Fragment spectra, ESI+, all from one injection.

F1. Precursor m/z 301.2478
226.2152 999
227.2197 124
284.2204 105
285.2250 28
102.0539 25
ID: C16H33N2O3+; most likely C16H32N2O3 as [M+H]+. No structure assigned. Likely class: Carboxylic acids and derivatives. Estimated probability 1.00. Retention time: 5.9 min.
Ranked candidates for C16H32N2O3 [M+H]+: 2-[2-(dodecanoylamino)ethylamino]acetic acid, CCCCCCCCCCCC(=O)NCCNCC(=O)O 0.15; something else 0.85
Peak assignments: 226.2152 C14H28NO+ (C2H5NO2 lost); 284.2204 C16H30NO3+ (NH3 lost)

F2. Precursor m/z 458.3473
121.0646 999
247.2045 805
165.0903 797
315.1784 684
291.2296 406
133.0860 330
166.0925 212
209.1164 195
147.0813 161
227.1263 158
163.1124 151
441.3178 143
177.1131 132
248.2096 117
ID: C25H48NO6+; most likely C25H44O6 as [M+NH4]+. No structure assigned. Likely class: Benzene and substituted derivatives. Estimated probability 0.96. Retention time: 8.3 min.
Ranked candidates for C25H44O6 [M+NH4]+: CCCCCCC(C)(C)c1ccc(OCCOCCOCCOCCOCCO)cc1 0.43; CCCCCCCCCc1ccc(OCCOCCOCCOCCOCCO)cc1 0.11; CCCCCC(C)(CC)c1ccc(OCCOCCOCCOCCOCCO)cc1 0.04; CCC(C)CCC(CC)c1ccc(OCCOCCOCCOCCOCCO)cc1 0.04; something else 0.38
Peak assignments: 121.0646 C8H9O+; 147.0813 C10H11O+; 163.1124 C11H15O+; 165.0903 C10H13O2+; 209.1164 C12H17O3+; 227.1263 C12H19O4+; 247.2045 C17H27O+; 315.1784 C16H27O6+; 441.3178 C25H45O6+ (NH3 lost)

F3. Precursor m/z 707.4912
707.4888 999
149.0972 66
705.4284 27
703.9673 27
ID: C35H72NaO12+; most likely C35H72O12 as [M+Na]+. No structure assigned. Likely class: Organooxygen compounds. Another ion of the same compound would help confirm this. Estimated probability 0.91. Retention time: 8.9 min.
Peak assignments: 149.0972 C10H13O+; 707.4888 C35H72NaO12+ (precursor)

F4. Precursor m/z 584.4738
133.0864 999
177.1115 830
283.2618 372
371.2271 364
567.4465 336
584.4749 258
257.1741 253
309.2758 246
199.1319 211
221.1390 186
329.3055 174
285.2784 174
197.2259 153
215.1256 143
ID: C30H66NO9+; most likely C30H62O9 as [M+NH4]+. No structure assigned. Likely class: Organooxygen compounds. Estimated probability 0.96. Retention time: 9.3 min.
Ranked candidates for C30H62O9 [M+NH4]+: CCCCCCCCCCCCCCOCCOCCOCCOCCOCCOCCOCCOCCO 0.52; something else 0.48
Peak assignments: 133.0864 C6H13O3+; 177.1115 C8H17O4+; 197.2259 C14H29+; 199.1319 C11H19O3+; 215.1256 C11H19O4+; 221.1390 C10H21O5+; 257.1741 C14H25O4+; 283.2618 C18H35O2+; 285.2784 C18H37O2+; 309.2758 C20H37O2+; 371.2271 C16H35O9+; 567.4465 C30H63O9+ (NH3 lost)

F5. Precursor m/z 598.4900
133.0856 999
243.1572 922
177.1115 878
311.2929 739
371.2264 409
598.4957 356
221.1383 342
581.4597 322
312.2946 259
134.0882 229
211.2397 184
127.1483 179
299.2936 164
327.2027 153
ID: C31H68NO9+; most likely C31H64O9 as [M+NH4]+. No structure assigned. Likely class: Organooxygen compounds. Estimated probability 0.96. Retention time: 9.8 min.
Ranked candidates for C31H64O9 [M+NH4]+: CCCCCCCCCCCCCCCOCCOCCOCCOCCOCCOCCOCCOCCO 0.39; CC(C)CCCC(C)CCCC(C)CCOCCOCCOCCOCCOCCOCCOCCOCCO 0.05; something else 0.56
Peak assignments: 127.1483 C9H19+; 211.2397 C15H31+; 243.1572 C13H23O4+; 299.2936 C19H39O2+; 311.2929 C20H39O2+; 327.2027 C14H31O8+; 371.2264 C16H35O9+; 581.4597 C31H65O9+ (NH3 lost); 598.4957 C31H68NO9+ (precursor)

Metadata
Species named by the depositors: Homo sapiens
Instrument: maXis
Sample metadata: material: child mattress dust; health: asthma
Title: Mattress Dust
Keywords: asthma
